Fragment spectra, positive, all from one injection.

{"title": 1, "precursor": 286.3108, "precursorCharge": "1+", "peakList": [[41.0381, 3.0], [43.0534, 33.2, "C3H7+"], [55.0538, 2.9], [57.0696, 100.0, "C4H9+"], [69.0699, 2.2], [71.0853, 48.1, "C5H11+"], [85.1003, 27.9, "C6H13+"], [286.3104, 17.1, "C18H40NO+ (precursor)"]]}
-> Ion formula C18H40NO+; adduct and structure open. Retention time: 349 s.

{"title": 2, "precursor": 272.2947, "precursorCharge": "1+", "peakList": [[41.0383, 2.8], [43.0534, 44.4, "C3H7+"], [55.0537, 2.1], [57.0696, 100.0, "C4H9+"], [62.0236, 2.2], [71.0853, 41.3, "C5H11+"], [83.0873, 3.5], [85.1011, 19.6, "C6H13+ loss of C11H25NO"], [99.1171, 3.3], [272.2939, 6.4, "C17H38NO+ (precursor)"]]}
-> Ion formula C17H38NO+; adduct and structure open. Retention time: 350 s.

{"title": 3, "precursor": 314.3049, "precursorCharge": "1+", "peakList": [[43.0535, 28.9, "C3H7+"], [44.0494, 16.1, "C2H6N+"], [46.0281, 17.5, "CH4NO+"], [57.0696, 86.7, "C4H9+"], [58.0653, 39.0, "C3H8N+"], [71.0856, 56.8, "C5H11+"], [85.1004, 28.0, "C6H13+"], [100.0758, 14.6, "C5H10NO+"], [238.2535, 100.0, "C16H32N+ loss of C3H8O2"], [254.2840, 41.2, "C17H36N+ loss of C2H4O2"], [256.2639, 23.4, "C16H34NO+ loss of C3H6O"], [268.3001, 18.6, "C18H38N+ loss of CH2O2"], [273.2997, 14.9], [314.3056, 17.5, "C19H40NO2+ (precursor)"]]}
-> Likely formula C19H39NO2 ([M+H]+, ion C19H40NO2+). Retention time: 350 s.

{"title": 4, "precursor": 258.2793, "precursorCharge": "1+", "peakList": [[41.0383, 28.9, "C3H5+"], [43.0535, 100.0, "C3H7+"], [55.0537, 5.1, "C4H7+"], [57.0695, 88.6, "C4H9+"], [71.0860, 4.7, "C5H11+ loss of C11H25NO"], [166.0772, 2.0]]}
-> Ion formula C16H36NO+; adduct and structure open. Retention time: 351 s.

{"title": 5, "precursor": 258.2793, "precursorCharge": "1+", "peakList": [[41.0382, 46.2, "C3H5+"], [43.0532, 100.0, "C3H7+"], [55.0533, 3.5], [57.0693, 86.6, "C4H9+"], [71.0857, 6.1, "C5H11+ loss of C11H25NO"]]}
-> Ion formula C16H36NO+; adduct and structure open. Retention time: 352 s.

{"title": 6, "precursor": 258.2793, "precursorCharge": "1+", "peakList": [[41.0379, 4.6, "C3H5+"], [43.0532, 52.4, "C3H7+"], [55.0535, 7.1, "C4H7+"], [57.0693, 100.0, "C4H9+"], [69.0693, 4.9, "C5H9+ loss of C11H27NO"], [71.0853, 48.8, "C5H11+ loss of C11H25NO"], [85.1005, 18.2, "C6H13+ loss of C10H23NO"], [258.2786, 8.3, "C16H36NO+ (precursor)"]]}
-> Ion formula C16H36NO+; adduct and structure open. Retention time: 352 s.

{"title": 7, "precursor": 272.2947, "precursorCharge": "1+", "peakList": [[40.9699, 7.9], [41.0381, 16.9, "C3H5+"], [43.0533, 99.5, "C3H7+"], [45.0324, 2.4], [57.0695, 100.0, "C4H9+"], [71.0858, 9.7, "C5H11+"], [120.8828, 3.3], [198.1197, 3.0]]}
-> Ion formula C17H38NO+; adduct and structure open. Retention time: 350 s.

{"title": 8, "precursor": 286.3108, "precursorCharge": "1+", "peakList": [[41.0384, 17.8, "C3H5+"], [43.0535, 100.0, "C3H7+"], [55.0537, 4.4, "C4H7+"], [57.0696, 88.9, "C4H9+"], [69.0698, 3.8], [71.0857, 13.4, "C5H11+"]]}
-> Ion formula C18H40NO+; adduct and structure open. Retention time: 351 s.

{"title": 9, "precursor": 258.2793, "precursorCharge": "1+", "peakList": [[41.0384, 3.1], [43.0535, 41.2, "C3H7+"], [55.0535, 2.1], [57.0696, 100.0, "C4H9+"], [71.0856, 39.5, "C5H11+ loss of C11H25NO"], [85.1008, 12.9, "C6H13+ loss of C10H23NO"], [258.2792, 7.7, "C16H36NO+ (precursor)"]]}
-> Ion formula C16H36NO+; adduct and structure open. Retention time: 351 s.

{"title": 10, "precursor": 286.3108, "precursorCharge": "1+", "peakList": [[41.0384, 3.4], [43.0535, 25.9, "C3H7+"], [55.0538, 4.2, "C4H7+"], [57.0696, 100.0, "C4H9+"], [69.0698, 3.8], [71.0855, 45.8, "C5H11+"], [85.1008, 30.2, "C6H13+"], [131.1633, 2.2], [286.3107, 18.5, "C18H40NO+ (precursor)"]]}
-> Ion formula C18H40NO+; adduct and structure open. Retention time: 351 s.

{"title": 11, "precursor": 272.2947, "precursorCharge": "1+", "peakList": [[43.0539, 1.5, "C3H7+"], [57.0696, 11.7, "C4H9+"], [71.0856, 10.3, "C5H11+"], [85.1007, 4.2, "C6H13+ loss of C11H25NO"], [112.1203, 0.7], [186.8994, 0.6], [231.2517, 2.4], [240.2598, 1.7], [272.2948, 100.0, "C17H38NO+ (precursor)"]]}
-> Ion formula C17H38NO+; adduct and structure open. Retention time: 349 s.

{"title": 12, "precursor": 286.3108, "precursorCharge": "1+", "peakList": [[41.0384, 18.4, "C3H5+"], [43.0534, 100.0, "C3H7+"], [55.0537, 5.3, "C4H7+"], [57.0695, 84.8, "C4H9+"], [71.0860, 6.2, "C5H11+"], [85.0999, 2.3]]}
-> Ion formula C18H40NO+; adduct and structure open. Retention time: 349 s.

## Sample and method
Species: Phaeobacter piscinae
MS platform: 6540 Q-TOF LC/MS
Preparation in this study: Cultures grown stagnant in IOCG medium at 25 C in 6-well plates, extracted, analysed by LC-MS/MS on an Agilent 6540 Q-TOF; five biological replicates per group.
Time: 72 h
Strain: S26
Genotype: tdaB deletion mutant
Genome: PRJNA266107
Data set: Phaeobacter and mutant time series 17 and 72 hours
